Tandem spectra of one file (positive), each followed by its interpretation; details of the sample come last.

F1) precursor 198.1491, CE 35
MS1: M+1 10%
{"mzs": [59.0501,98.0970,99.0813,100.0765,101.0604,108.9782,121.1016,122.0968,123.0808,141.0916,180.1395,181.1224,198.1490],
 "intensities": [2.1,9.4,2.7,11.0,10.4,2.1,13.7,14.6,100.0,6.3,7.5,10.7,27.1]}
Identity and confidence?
Main product ions: 123.0808 C8H11O+, 122.0968 C8H12N+. The ion is C11H20NO2+. Eluted at 5.9 min.

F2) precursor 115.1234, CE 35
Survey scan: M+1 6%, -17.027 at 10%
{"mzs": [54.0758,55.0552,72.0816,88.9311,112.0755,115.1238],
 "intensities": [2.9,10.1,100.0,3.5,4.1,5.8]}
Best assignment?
Assigned ions: 72.0816 C4H10N+, 55.0552 C4H7+. The ion is C6H15N2+. Eluted at 5.8 min.

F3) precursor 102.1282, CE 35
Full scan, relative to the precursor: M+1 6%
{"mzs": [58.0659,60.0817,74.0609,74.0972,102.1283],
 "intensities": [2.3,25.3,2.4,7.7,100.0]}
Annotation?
Fragments: 74.0972 C4H12N+, 60.0817 C3H10N+, 58.0659 C3H8N+. The ion is C6H16N+. Class: Organonitrogen compounds. Eluted at 5.7 min.

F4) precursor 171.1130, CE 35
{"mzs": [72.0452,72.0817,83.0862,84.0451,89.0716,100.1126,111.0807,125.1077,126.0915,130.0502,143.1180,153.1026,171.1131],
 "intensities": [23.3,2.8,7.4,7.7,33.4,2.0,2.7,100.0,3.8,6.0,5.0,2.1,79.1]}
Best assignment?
Assigned ions: 125.1077 C7H13N2+, 89.0716 C3H9N2O+, 72.0452 C3H6NO+. The ion is C8H15N2O2+. Eluted at 5.8 min.

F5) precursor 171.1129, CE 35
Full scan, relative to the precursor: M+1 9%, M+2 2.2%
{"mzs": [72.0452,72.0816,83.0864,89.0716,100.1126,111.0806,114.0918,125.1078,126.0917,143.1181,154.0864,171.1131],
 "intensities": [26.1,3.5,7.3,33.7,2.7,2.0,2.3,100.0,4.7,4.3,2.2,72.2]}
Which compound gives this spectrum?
Fragment formulas: 143.1181 C7H15N2O+, 126.0917 C7H12NO+, 125.1078 C7H13N2+, 89.0716 C3H9N2O+, 83.0864 C6H11+, 72.0452 C3H6NO+. Likely formula C8H14N2O2 ([M+H]+, ion C8H15N2O2+). Class: Carboxylic acids and derivatives. Eluted at 5.5 min.

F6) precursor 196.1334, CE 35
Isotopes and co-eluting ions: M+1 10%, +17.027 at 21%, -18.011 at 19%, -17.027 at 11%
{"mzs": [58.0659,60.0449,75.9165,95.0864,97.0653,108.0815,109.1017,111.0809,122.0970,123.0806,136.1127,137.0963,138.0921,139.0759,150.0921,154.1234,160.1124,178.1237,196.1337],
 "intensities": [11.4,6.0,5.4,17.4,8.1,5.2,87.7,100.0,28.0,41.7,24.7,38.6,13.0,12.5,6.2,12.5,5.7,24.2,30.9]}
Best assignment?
Fragment formulas: 111.0809 C7H11O+, 109.1017 C8H13+. The ion is C11H18NO2+. Eluted at 6.0 min.

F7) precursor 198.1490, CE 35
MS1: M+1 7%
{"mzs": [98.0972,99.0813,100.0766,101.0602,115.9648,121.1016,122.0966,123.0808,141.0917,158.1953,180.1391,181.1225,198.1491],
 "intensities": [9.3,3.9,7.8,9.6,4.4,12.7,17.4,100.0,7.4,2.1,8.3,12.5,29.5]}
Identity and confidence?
Fragment formulas: 181.1225 C11H17O2+, 123.0808 C8H11O+, 122.0966 C8H12N+, 121.1016 C9H13+. The ion is C11H20NO2+. Eluted at 5.5 min.

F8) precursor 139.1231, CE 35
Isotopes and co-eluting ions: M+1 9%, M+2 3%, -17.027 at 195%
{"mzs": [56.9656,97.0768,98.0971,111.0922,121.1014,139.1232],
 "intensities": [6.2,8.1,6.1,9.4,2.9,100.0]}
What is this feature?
The ion is C8H15N2+. Eluted at 5.6 min.

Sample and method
Source: Mus musculus
Mass spectrometer: Thermo Q Exactive Orbitrap
Sample: treatment: IL-2 and IL-15 stimulation; material: primary NK cells from spleen
Study: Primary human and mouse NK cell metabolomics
